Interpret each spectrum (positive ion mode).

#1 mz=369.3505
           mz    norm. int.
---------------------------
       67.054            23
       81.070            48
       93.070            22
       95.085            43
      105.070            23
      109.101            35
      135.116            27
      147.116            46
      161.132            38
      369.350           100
The ion is best explained as C27H45+. tR 0.6 min.
Annotated peaks: m/z 67.054 C5H7+; m/z 81.070 C6H9+; m/z 93.070 C7H9+; m/z 95.085 C7H11+; m/z 105.070 C8H9+; m/z 109.101 C8H13+; m/z 135.116 C10H15+; m/z 147.116 C11H15+; m/z 161.132 C12H17+; m/z 369.350 precursor

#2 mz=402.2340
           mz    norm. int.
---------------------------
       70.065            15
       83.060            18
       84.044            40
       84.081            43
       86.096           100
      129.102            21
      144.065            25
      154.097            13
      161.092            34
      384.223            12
Ion C17H32N5O6+, likely [M+H]+ of C17H31N5O6; structure open. tR 0.6 min.
Annotated peaks: m/z 70.065 C4H8N+; m/z 83.060 C4H7N2+; m/z 84.044 C4H6NO+; m/z 84.081 C5H10N+; m/z 86.096 C5H12N+; m/z 129.102 C6H13N2O+; m/z 144.065 C6H10NO3+; m/z 154.097 C7H12N3O+; m/z 161.092 C6H13N2O3+; m/z 384.223 C17H30N5O5+ loss of H2O
Chance of each structure for C17H31N5O6 [M+H]+: CCC(C)C(NC(=O)C(C)NC(=O)C(N)CCC(N)=O)C(=O)NC(C)C(=O)O (in silico): 0.19; other: 0.81

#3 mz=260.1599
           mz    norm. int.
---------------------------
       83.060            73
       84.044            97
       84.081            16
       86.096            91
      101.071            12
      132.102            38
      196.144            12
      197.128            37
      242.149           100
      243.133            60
Ion C11H22N3O4+, likely [M+H]+ of C11H21N3O4; structure open. tR 0.6 min.
Annotated peaks: m/z 83.060 C4H7N2+; m/z 84.044 C4H6NO+; m/z 84.081 C5H10N+; m/z 86.096 C5H12N+; m/z 101.071 C4H9N2O+; m/z 132.102 C6H14NO2+; m/z 196.144 C10H18N3O+ loss of CH2O2 + H2O; m/z 197.128 C10H17N2O2+ loss of CH5NO2; m/z 242.149 C11H20N3O3+ loss of H2O; m/z 243.133 C11H19N2O4+ loss of NH3
Chance of each structure for C11H21N3O4 [M+H]+: Gln-Ile, CCC(C)C(NC(=O)C(N)CCC(N)=O)C(=O)O: 0.10; Gln-Leu, CC(C)CC(NC(=O)C(N)CCC(N)=O)C(=O)O: 0.06; other: 0.84

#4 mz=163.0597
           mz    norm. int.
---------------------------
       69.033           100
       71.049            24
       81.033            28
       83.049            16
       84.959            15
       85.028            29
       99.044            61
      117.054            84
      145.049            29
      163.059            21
Composition C6H11O5+; not identified further. tR 0.6 min.
Annotated peaks: m/z 69.033 C4H5O+ loss of C2H6O4; m/z 71.049 C4H7O+ loss of C2H4O4; m/z 81.033 C5H5O+ loss of CH6O4; m/z 83.049 C5H7O+ loss of CH4O4; m/z 85.028 C4H5O2+ loss of C2H6O3; m/z 99.044 C5H7O2+ loss of CH2O2 + H2O; m/z 117.054 C5H9O3+ loss of CH2O2; m/z 145.049 C6H9O4+ loss of H2O; m/z 163.059 precursor

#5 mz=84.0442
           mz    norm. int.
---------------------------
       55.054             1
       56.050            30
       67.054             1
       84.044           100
Composition C4H6NO+; not identified further. May be an in-source fragment. tR 0.7 min.
Annotated peaks: m/z 56.050 C3H6N+ loss of CO; m/z 84.044 precursor

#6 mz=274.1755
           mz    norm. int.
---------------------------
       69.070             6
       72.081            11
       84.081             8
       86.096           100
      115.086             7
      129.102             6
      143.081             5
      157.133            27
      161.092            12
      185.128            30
Ion C12H24N3O4+, likely [M+H]+ of C12H23N3O4; structure open. tR 0.7 min.
Annotated peaks: m/z 69.070 C5H9+; m/z 72.081 C4H10N+; m/z 84.081 C5H10N+; m/z 86.096 C5H12N+; m/z 115.086 C5H11N2O+; m/z 129.102 C6H13N2O+; m/z 143.081 C6H11N2O2+; m/z 157.133 C8H17N2O+; m/z 161.092 C6H13N2O3+; m/z 185.128 C9H17N2O2+ loss of C3H7NO2
Chance of each structure for C12H23N3O4 [M+H]+: Ile-Ala-Ala, CCC(C)C(N)C(=O)NC(C)C(=O)NC(C)C(=O)O: 0.15; Leu-Ala-Ala, CC(C)CC(N)C(=O)NC(C)C(=O)NC(C)C(=O)O: 0.11; other: 0.74

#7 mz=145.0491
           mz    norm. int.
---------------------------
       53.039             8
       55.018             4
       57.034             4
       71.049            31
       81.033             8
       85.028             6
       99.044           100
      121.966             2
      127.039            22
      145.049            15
Composition C6H9O4+; not identified further. tR 0.7 min.
Annotated peaks: m/z 53.039 C4H5+ loss of C2H4O4; m/z 71.049 C4H7O+ loss of C2H2O3; m/z 81.033 C5H5O+ loss of CH2O2 + H2O; m/z 85.028 C4H5O2+ loss of C2H4O2; m/z 99.044 C5H7O2+ loss of CH2O2; m/z 127.039 C6H7O3+ loss of H2O; m/z 145.049 precursor

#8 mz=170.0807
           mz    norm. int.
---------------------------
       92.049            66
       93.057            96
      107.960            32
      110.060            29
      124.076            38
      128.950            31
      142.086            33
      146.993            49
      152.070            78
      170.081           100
Composition C8H12NO3+; not identified further. tR 0.7 min.
Annotated peaks: m/z 92.049 C6H6N+ loss of C2H6O3; m/z 93.057 C6H7N+•; m/z 110.060 C6H8NO+ loss of C2H4O2; m/z 124.076 C7H10NO+ loss of CH2O2; m/z 142.086 C7H12NO2+ loss of CO; m/z 152.070 C8H10NO2+ loss of H2O; m/z 170.081 precursor

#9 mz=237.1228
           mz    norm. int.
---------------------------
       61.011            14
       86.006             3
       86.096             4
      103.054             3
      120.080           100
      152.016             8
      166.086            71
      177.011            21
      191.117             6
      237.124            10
Ion C12H17N2O3+, likely [M+H]+ of C12H16N2O3; structure open. tR 0.8 min.
Annotated peaks: m/z 120.080 C8H10N+; m/z 166.086 C9H12NO2+ loss of C3H5NO; m/z 191.117 C11H15N2O+ loss of CH2O2; m/z 237.124 precursor
Chance of each structure for C12H16N2O3 [M+H]+: Ala-phe, CC(N)C(=O)NC(Cc1ccccc1)C(=O)O: 0.30; other: 0.70

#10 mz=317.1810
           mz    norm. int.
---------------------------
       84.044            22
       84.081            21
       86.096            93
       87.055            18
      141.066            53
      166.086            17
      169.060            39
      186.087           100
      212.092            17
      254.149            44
Ion C13H25N4O5+, likely [M+H]+ of C13H24N4O5; structure open. tR 0.8 min.
Annotated peaks: m/z 84.044 C4H6NO+; m/z 84.081 C5H10N+; m/z 86.096 C5H12N+; m/z 87.055 C3H7N2O+; m/z 141.066 C6H9N2O2+; m/z 166.086 C9H12NO2+; m/z 169.060 C7H9N2O3+; m/z 186.087 C7H12N3O3+; m/z 212.092 C10H14NO4+; m/z 254.149 C12H20N3O3+ loss of CH5NO2
Chance of each structure for C13H24N4O5 [M+H]+: Ala-Asn-Leu, CC(C)CC(NC(=O)C(CC(N)=O)NC(=O)C(C)N)C(=O)O: 0.14; Ala-Asn-Ile, CCC(C)C(NC(=O)C(CC(N)=O)NC(=O)C(C)N)C(=O)O: 0.07; other: 0.79

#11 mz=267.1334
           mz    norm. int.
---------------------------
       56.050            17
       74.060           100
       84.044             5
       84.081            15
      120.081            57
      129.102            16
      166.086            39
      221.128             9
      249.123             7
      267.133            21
Formula C13H18N2O4, ion [M+H]+. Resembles H-Thr-Phe-OH (CC(O)C(N)C(=O)NC(Cc1ccccc1)C(=O)O) but not peak for peak; possibly an isomer. tR 0.8 min.
Annotated peaks: m/z 56.050 C3H6N+; m/z 74.060 C3H8NO+; m/z 84.044 C4H6NO+; m/z 84.081 C5H10N+; m/z 120.081 C8H10N+; m/z 166.086 C9H12NO2+; m/z 221.128 C12H17N2O2+ loss of CH2O2; m/z 249.123 C13H17N2O3+ loss of H2O; m/z 267.133 precursor

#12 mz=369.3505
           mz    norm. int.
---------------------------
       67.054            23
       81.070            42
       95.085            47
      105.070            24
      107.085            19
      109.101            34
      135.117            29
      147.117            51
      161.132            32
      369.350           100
Precursor ion composition C27H45+; no structure assigned. tR 0.8 min.
Annotated peaks: m/z 67.054 C5H7+; m/z 81.070 C6H9+; m/z 95.085 C7H11+; m/z 105.070 C8H9+; m/z 107.085 C8H11+; m/z 109.101 C8H13+; m/z 135.117 C10H15+; m/z 147.117 C11H15+; m/z 161.132 C12H17+; m/z 369.350 precursor

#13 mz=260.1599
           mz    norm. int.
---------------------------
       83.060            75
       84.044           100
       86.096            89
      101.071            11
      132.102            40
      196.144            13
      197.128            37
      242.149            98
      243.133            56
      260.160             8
Ion C11H22N3O4+, likely [M+H]+ of C11H21N3O4; structure open. Class: Carboxylic acids and derivatives. tR 0.8 min.
Annotated peaks: m/z 83.060 C4H7N2+; m/z 84.044 C4H6NO+; m/z 86.096 C5H12N+; m/z 101.071 C4H9N2O+; m/z 132.102 C6H14NO2+; m/z 196.144 C10H18N3O+ loss of CH2O2 + H2O; m/z 197.128 C10H17N2O2+ loss of CH5NO2; m/z 242.149 C11H20N3O3+ loss of H2O; m/z 243.133 C11H19N2O4+ loss of NH3; m/z 260.160 precursor
Chance of each structure for C11H21N3O4 [M+H]+: Gln-Ile, CCC(C)C(NC(=O)C(N)CCC(N)=O)C(=O)O: 0.10; Gln-Leu, CC(C)CC(NC(=O)C(N)CCC(N)=O)C(=O)O: 0.06; other: 0.84

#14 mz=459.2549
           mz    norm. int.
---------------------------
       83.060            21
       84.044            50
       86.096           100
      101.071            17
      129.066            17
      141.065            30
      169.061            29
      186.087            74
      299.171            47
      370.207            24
Ion C19H35N6O7+, likely [M+H]+ of C19H34N6O7; structure open. Class: Polypeptides. tR 0.8 min.
Annotated peaks: m/z 83.060 C4H7N2+; m/z 84.044 C4H6NO+; m/z 86.096 C5H12N+; m/z 101.071 C4H9N2O+; m/z 129.066 C5H9N2O2+; m/z 141.065 C6H9N2O2+; m/z 169.061 C7H9N2O3+; m/z 186.087 C7H12N3O3+; m/z 299.171 C13H23N4O4+; m/z 370.207 C16H28N5O5+ loss of C3H7NO2
Chance of each structure for C19H34N6O7 [M+H]+: CC(C)CC(NC(=O)C(CC(N)=O)NC(=O)C(C)N)C(=O)NC(C)C(=O)NC(C)C(=O)O (in silico): 0.16; other: 0.84

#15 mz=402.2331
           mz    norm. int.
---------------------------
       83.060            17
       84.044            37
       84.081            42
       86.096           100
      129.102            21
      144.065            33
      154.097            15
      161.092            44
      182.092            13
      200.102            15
Ion C17H32N5O6+, likely [M+H]+ of C17H31N5O6; structure open. tR 0.9 min.
Annotated peaks: m/z 83.060 C4H7N2+; m/z 84.044 C4H6NO+; m/z 84.081 C5H10N+; m/z 86.096 C5H12N+; m/z 129.102 C6H13N2O+; m/z 144.065 C6H10NO3+; m/z 154.097 C7H12N3O+; m/z 161.092 C6H13N2O3+; m/z 182.092 C8H12N3O2+; m/z 200.102 C8H14N3O3+
Chance of each structure for C17H31N5O6 [M+H]+: CCC(C)C(NC(=O)C(C)NC(=O)C(N)CCC(N)=O)C(=O)NC(C)C(=O)O (in silico): 0.19; other: 0.81

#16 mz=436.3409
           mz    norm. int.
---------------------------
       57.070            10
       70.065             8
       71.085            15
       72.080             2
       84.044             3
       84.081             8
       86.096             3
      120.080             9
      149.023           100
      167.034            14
Ion C26H46NO4+, likely [M+NH4]+ of C26H42O4; structure open. tR 0.9 min.
Annotated peaks: m/z 57.070 C4H9+; m/z 71.085 C5H11+; m/z 149.023 C8H5O3+; m/z 167.034 C8H7O4+

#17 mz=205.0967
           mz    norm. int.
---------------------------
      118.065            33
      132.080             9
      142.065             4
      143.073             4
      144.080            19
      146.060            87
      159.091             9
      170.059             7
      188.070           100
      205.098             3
Level 2: Tryptophan | C11H12N2O2 | [M+H]+ | NC(Cc1c[nH]c2ccccc12)C(=O)O. tR 0.9 min.
Annotated peaks: m/z 118.065 C8H8N+ (*c1c[nH]c2ccccc12); m/z 132.080 C9H10N+ (*Cc1c[nH]c2ccccc12); m/z 142.065 C10H8N+ loss of CH5NO2; m/z 144.080 C10H10N+ loss of CH3NO2; m/z 146.060 C9H8NO+ loss of C2H5NO; m/z 159.091 C10H11N2+ tryptophan immonium; m/z 170.059 C11H8NO+ loss of H2O + NH3; m/z 188.070 C11H10NO2+ loss of NH3; m/z 205.098 precursor

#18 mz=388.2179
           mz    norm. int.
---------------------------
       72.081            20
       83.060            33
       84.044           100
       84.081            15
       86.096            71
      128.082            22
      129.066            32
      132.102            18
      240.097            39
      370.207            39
Ion C16H30N5O6+, likely [M+H]+ of C16H29N5O6; structure open. tR 0.9 min.
Annotated peaks: m/z 72.081 C4H10N+; m/z 83.060 C4H7N2+; m/z 84.044 C4H6NO+; m/z 84.081 C5H10N+; m/z 86.096 C5H12N+; m/z 128.082 C5H10N3O+; m/z 129.066 C5H9N2O2+; m/z 132.102 C6H14NO2+; m/z 240.097 C10H14N3O4+; m/z 370.207 C16H28N5O5+ loss of H2O
Chance of each structure for C16H29N5O6 [M+H]+: Gln-Gln-Leu, CC(C)CC(NC(=O)C(CCC(N)=O)NC(=O)C(N)CCC(N)=O)C(=O)O: 0.43; Gln-Gln-Ile, CCC(C)C(NC(=O)C(CCC(N)=O)NC(=O)C(N)CCC(N)=O)C(=O)O: 0.10; other: 0.47

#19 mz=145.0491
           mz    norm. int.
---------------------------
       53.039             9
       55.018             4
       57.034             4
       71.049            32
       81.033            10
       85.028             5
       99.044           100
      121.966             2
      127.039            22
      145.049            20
Composition C6H9O4+; not identified further. tR 0.9 min.
Annotated peaks: m/z 53.039 C4H5+ loss of C2H4O4; m/z 71.049 C4H7O+ loss of C2H2O3; m/z 81.033 C5H5O+ loss of CH2O2 + H2O; m/z 85.028 C4H5O2+ loss of C2H4O2; m/z 99.044 C5H7O2+ loss of CH2O2; m/z 127.039 C6H7O3+ loss of H2O; m/z 145.049 precursor

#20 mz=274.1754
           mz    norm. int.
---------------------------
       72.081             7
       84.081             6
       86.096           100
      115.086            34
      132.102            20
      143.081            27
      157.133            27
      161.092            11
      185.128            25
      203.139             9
Ion C12H24N3O4+, likely [M+H]+ of C12H23N3O4; structure open. tR 0.9 min.
Annotated peaks: m/z 72.081 C4H10N+; m/z 84.081 C5H10N+; m/z 86.096 C5H12N+; m/z 115.086 C5H11N2O+; m/z 132.102 C6H14NO2+; m/z 143.081 C6H11N2O2+; m/z 157.133 C8H17N2O+; m/z 161.092 C6H13N2O3+; m/z 185.128 C9H17N2O2+ loss of C3H7NO2; m/z 203.139 C9H19N2O3+ loss of C3H5NO
Chance of each structure for C12H23N3O4 [M+H]+: Ala-Ala-Leu, CC(C)CC(NC(=O)C(C)NC(=O)C(C)N)C(=O)O: 0.19; Ala-Ala-Ile, CCC(C)C(NC(=O)C(C)NC(=O)C(C)N)C(=O)O: 0.14; other: 0.67

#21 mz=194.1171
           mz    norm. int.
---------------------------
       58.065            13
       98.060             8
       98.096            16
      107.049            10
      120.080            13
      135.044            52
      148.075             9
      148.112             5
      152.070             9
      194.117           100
Composition C11H16NO2+; not identified further. tR 0.9 min.
Annotated peaks: m/z 58.065 C3H8N+; m/z 98.060 C5H8NO+ loss of C6H8O; m/z 98.096 C6H12N+ loss of C5H4O2; m/z 107.049 C7H7O+ loss of C4H9NO; m/z 120.080 C8H10N+ loss of C3H6O2; m/z 135.044 C8H7O2+ loss of C3H9N; m/z 148.075 C9H10NO+ loss of C2H6O; m/z 148.112 C10H14N+ loss of CH2O2; m/z 152.070 C8H10NO2+ loss of C3H6; m/z 194.117 precursor

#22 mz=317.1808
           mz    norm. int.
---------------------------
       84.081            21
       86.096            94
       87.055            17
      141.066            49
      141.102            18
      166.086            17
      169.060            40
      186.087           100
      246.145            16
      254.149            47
Ion C13H25N4O5+, likely [M+H]+ of C13H24N4O5; structure open. tR 0.9 min.
Annotated peaks: m/z 84.081 C5H10N+; m/z 86.096 C5H12N+; m/z 87.055 C3H7N2O+; m/z 141.066 C6H9N2O2+; m/z 141.102 C7H13N2O+; m/z 166.086 C9H12NO2+; m/z 169.060 C7H9N2O3+; m/z 186.087 C7H12N3O3+; m/z 246.145 C10H20N3O4+ loss of C3H5NO; m/z 254.149 C12H20N3O3+ loss of CH5NO2
Chance of each structure for C13H24N4O5 [M+H]+: Ala-Asn-Leu, CC(C)CC(NC(=O)C(CC(N)=O)NC(=O)C(C)N)C(=O)O: 0.14; Ala-Asn-Ile, CCC(C)C(NC(=O)C(CC(N)=O)NC(=O)C(C)N)C(=O)O: 0.07; other: 0.79

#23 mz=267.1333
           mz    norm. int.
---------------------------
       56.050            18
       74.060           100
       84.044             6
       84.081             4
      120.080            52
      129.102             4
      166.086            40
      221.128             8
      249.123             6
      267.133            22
Neutral formula C13H18N2O4 ([M+H]+); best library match H-Thr-Phe-OH, SMILES CC(O)C(N)C(=O)NC(Cc1ccccc1)C(=O)O. tR 1.0 min.
Annotated peaks: m/z 56.050 C3H6N+; m/z 74.060 C3H8NO+; m/z 84.044 C4H6NO+; m/z 84.081 C5H10N+; m/z 120.080 C8H10N+ phenylalanine immonium; m/z 166.086 C9H12NO2+ (*NC(Cc1ccccc1)C(=O)O); m/z 221.128 C12H17N2O2+ loss of CH2O2; m/z 249.123 C13H17N2O3+ loss of H2O; m/z 267.133 precursor

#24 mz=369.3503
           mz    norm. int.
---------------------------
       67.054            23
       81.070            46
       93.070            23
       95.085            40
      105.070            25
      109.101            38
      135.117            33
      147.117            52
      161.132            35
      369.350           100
Level 4: C27H45+. tR 1.0 min.
Annotated peaks: m/z 67.054 C5H7+; m/z 81.070 C6H9+; m/z 93.070 C7H9+; m/z 95.085 C7H11+; m/z 105.070 C8H9+; m/z 109.101 C8H13+; m/z 135.117 C10H15+; m/z 147.117 C11H15+; m/z 161.132 C12H17+; m/z 369.350 precursor

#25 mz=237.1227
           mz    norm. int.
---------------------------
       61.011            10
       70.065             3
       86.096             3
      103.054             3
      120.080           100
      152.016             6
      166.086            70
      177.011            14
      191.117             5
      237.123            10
Ion C12H17N2O3+, likely [M+H]+ of C12H16N2O3; structure open. Class: Carboxylic acids and derivatives. tR 1.0 min.
Annotated peaks: m/z 120.080 C8H10N+; m/z 166.086 C9H12NO2+ loss of C3H5NO; m/z 191.117 C11H15N2O+ loss of CH2O2; m/z 237.123 precursor
Chance of each structure for C12H16N2O3 [M+H]+: Ala-phe, CC(N)C(=O)NC(Cc1ccccc1)C(=O)O: 0.30; other: 0.70

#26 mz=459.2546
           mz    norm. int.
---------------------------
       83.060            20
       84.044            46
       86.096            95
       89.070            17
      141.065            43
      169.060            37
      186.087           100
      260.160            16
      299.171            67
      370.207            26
Ion C19H35N6O7+, likely [M+H]+ of C19H34N6O7; structure open. tR 1.0 min.
Annotated peaks: m/z 83.060 C4H7N2+; m/z 84.044 C4H6NO+; m/z 86.096 C5H12N+; m/z 89.070 C3H9N2O+; m/z 141.065 C6H9N2O2+; m/z 169.060 C7H9N2O3+; m/z 186.087 C7H12N3O3+; m/z 260.160 C11H22N3O4+; m/z 299.171 C13H23N4O4+; m/z 370.207 C16H28N5O5+ loss of C3H7NO2

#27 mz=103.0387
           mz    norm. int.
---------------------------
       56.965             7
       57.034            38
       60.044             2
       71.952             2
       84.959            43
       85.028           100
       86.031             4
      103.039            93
Ion C4H7O3+, likely [M+H]+ of C4H6O3; structure open. tR 1.0 min.
Annotated peaks: m/z 57.034 C3H5O+ loss of CH2O2; m/z 85.028 C4H5O2+ loss of H2O; m/z 103.039 precursor
Chance of each structure for C4H6O3 [M+H]+: Acetoacetic acid, CC(=O)CC(=O)O: 0.09; O=C1CC(O)CO1: 0.06; 3,4-dihydroxybut-3-en-2-one, CC(=O)C(O)=CO: 0.05; other: 0.80

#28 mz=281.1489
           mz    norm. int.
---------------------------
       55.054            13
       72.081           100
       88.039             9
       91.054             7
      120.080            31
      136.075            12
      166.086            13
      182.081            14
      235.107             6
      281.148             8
Tentative: Val-Tyr (C14H20N2O4, [M+H]+), CC(C)C(N)C(=O)NC(Cc1ccc(O)cc1)C(=O)O, or a close isomer. tR 1.0 min.
Annotated peaks: m/z 55.054 C4H7+; m/z 72.081 C4H10N+; m/z 91.054 C7H7+; m/z 136.075 C8H10NO+; m/z 182.081 C9H12NO3+ loss of C5H9NO; m/z 281.148 precursor

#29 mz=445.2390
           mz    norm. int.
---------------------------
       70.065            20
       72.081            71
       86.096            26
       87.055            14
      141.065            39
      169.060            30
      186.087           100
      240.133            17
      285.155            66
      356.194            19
Ion C18H33N6O7+, likely [M+H]+ of C18H32N6O7; structure open. tR 1.1 min.
Annotated peaks: m/z 70.065 C4H8N+; m/z 72.081 C4H10N+; m/z 86.096 C5H12N+; m/z 87.055 C3H7N2O+; m/z 141.065 C6H9N2O2+; m/z 169.060 C7H9N2O3+; m/z 186.087 C7H12N3O3+; m/z 240.133 C11H18N3O3+; m/z 285.155 C12H21N4O4+
Chance of each structure for C18H32N6O7 [M+H]+: CC(N)C(=O)NC(CC(N)=O)C(=O)NC(C(=O)NC(C)C(=O)NC(C)C(=O)O)C(C)C (in silico): 0.15; other: 0.85

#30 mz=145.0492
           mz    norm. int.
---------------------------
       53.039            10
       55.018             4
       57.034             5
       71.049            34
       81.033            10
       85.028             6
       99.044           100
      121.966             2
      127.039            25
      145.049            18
Composition C6H9O4+; not identified further. tR 1.1 min.
Annotated peaks: m/z 53.039 C4H5+ loss of C2H4O4; m/z 55.018 C3H3O+ loss of C3H6O3; m/z 57.034 C3H5O+ loss of C3H4O3; m/z 71.049 C4H7O+ loss of C2H2O3; m/z 81.033 C5H5O+ loss of CH2O2 + H2O; m/z 85.028 C4H5O2+ loss of C2H4O2; m/z 99.044 C5H7O2+ loss of CH2O2; m/z 127.039 C6H7O3+ loss of H2O; m/z 145.049 precursor

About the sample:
Source: Mus musculus
Mass spectrometer: Q Exactive
This injection: material: stomach tissue; time: 89 days; health: uninfected; stomach position: right; method: C8 reverse phase, positive ESI, Q Exactive Plus, ddMS2
Study: Mice GIMap Stomach Positive
